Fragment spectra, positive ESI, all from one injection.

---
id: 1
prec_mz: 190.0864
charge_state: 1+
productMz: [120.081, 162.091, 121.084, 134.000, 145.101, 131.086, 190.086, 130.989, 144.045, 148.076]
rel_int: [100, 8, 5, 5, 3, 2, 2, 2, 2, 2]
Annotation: Best ion formula, uncertain: C11H12NO2+. RT 171 s.
Assigned peaks: 190.086 C11H12NO2+ precursor; 162.091 C10H12NO+; 120.081 C8H10N+

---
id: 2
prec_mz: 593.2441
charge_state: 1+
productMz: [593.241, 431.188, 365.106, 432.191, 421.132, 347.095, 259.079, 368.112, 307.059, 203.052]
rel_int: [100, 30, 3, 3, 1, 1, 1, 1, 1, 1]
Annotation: Likely formula C24H42O15 ([M+Na]+, ion C24H42NaO15+). RT 168 s.
Assigned peaks: 593.241 C24H42NaO15+ precursor; 431.188 C18H32NaO10+; 421.132 C15H26NaO12+; 365.106 C12H22NaO11+

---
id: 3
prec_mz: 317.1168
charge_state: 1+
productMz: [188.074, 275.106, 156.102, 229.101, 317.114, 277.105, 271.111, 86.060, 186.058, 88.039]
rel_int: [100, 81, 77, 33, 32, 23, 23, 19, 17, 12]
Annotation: Likely formula C13H20N2O5S ([M+H]+, ion C13H21N2O5S+). RT 172 s.
Assigned peaks: 317.114 C13H21N2O5S+ precursor; 275.106 C11H19N2O4S+; 271.111 C12H19N2O3S+; 229.101 C10H17N2O2S+; 188.074 C8H14NO2S+; 186.058 C8H12NO2S+; 156.102 C8H14NO2+; 88.039 C3H6NO2+; 86.060 C4H8NO+

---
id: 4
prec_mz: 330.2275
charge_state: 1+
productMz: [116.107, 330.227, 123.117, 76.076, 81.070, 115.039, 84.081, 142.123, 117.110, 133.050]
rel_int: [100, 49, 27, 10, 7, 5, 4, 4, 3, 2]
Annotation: Likely formula C17H31NO5 ([M+H]+, ion C17H32NO5+). Likely class: Fatty Acyls. RT 167 s.
Assigned peaks: 330.227 C17H32NO5+ precursor; 142.123 C8H16NO+; 123.117 C9H15+; 116.107 C6H14NO+; 115.039 C5H7O3+; 84.081 C5H10N+; 81.070 C6H9+; 76.076 C3H10NO+
Ranked candidates for C17H31NO5 [M+H]+: 9% COCCN1C(C)(C)CC(OC(=O)CCCC(=O)O)CC1(C)C (in silico); 6% COCCN1C(C)(C)CC(OC(=O)CCC(=O)OC)CC1(C)C (in silico); 85% not listed

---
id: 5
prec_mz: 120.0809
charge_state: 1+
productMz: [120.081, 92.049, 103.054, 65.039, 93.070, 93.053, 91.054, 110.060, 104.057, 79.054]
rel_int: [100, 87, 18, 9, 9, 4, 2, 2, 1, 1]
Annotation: Composition C8H10N+; not identified further. RT 169 s.
Assigned peaks: 120.081 C8H10N+ precursor; 103.054 C8H7+; 93.070 C7H9+; 92.049 C6H6N+; 65.039 C5H5+

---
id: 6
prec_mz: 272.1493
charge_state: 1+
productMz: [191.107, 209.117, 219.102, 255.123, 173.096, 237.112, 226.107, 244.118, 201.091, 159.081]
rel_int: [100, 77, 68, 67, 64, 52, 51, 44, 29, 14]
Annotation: Composition C13H22NO5+; not identified further. RT 172 s.
Assigned peaks: 255.123 C13H19O5+; 244.118 C11H18NO5+; 237.112 C13H17O4+; 226.107 C11H16NO4+; 219.102 C13H15O3+; 209.117 C12H17O3+; 201.091 C13H13O2+; 191.107 C12H15O2+; 173.096 C12H13O+; 159.081 C11H11O+

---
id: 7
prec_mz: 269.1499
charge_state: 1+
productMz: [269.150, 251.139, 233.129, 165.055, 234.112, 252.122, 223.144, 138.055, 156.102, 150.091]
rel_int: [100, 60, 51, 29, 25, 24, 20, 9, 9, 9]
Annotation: Likely formula C13H20N2O4 ([M+H]+, ion C13H21N2O4+). RT 171 s.
Assigned peaks: 269.150 C13H21N2O4+ precursor; 251.139 C13H19N2O3+; 234.112 C13H16NO3+; 233.129 C13H17N2O2+; 223.144 C12H19N2O2+; 165.055 C9H9O3+; 156.102 C8H14NO2+; 150.091 C9H12NO+; 138.055 C7H8NO2+

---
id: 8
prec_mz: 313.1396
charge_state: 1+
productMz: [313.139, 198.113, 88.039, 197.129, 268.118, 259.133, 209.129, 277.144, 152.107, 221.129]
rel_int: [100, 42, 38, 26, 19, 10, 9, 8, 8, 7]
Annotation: Composition C14H21N2O6+; not identified further. Likely class: Carboxylic acids and derivatives. RT 171 s.
Assigned peaks: 313.139 C14H21N2O6+ precursor; 268.118 C13H18NO5+; 221.129 C12H17N2O2+; 209.129 C11H17N2O2+; 198.113 C10H16NO3+; 197.129 C10H17N2O2+; 152.107 C9H14NO+; 88.039 C3H6NO2+

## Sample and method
Source: Alternaria
Instrument: Q Exactive
Run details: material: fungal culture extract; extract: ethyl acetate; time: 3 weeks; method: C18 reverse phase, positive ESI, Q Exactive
Project: Chemical and Genetic Fungal Diversity
Repository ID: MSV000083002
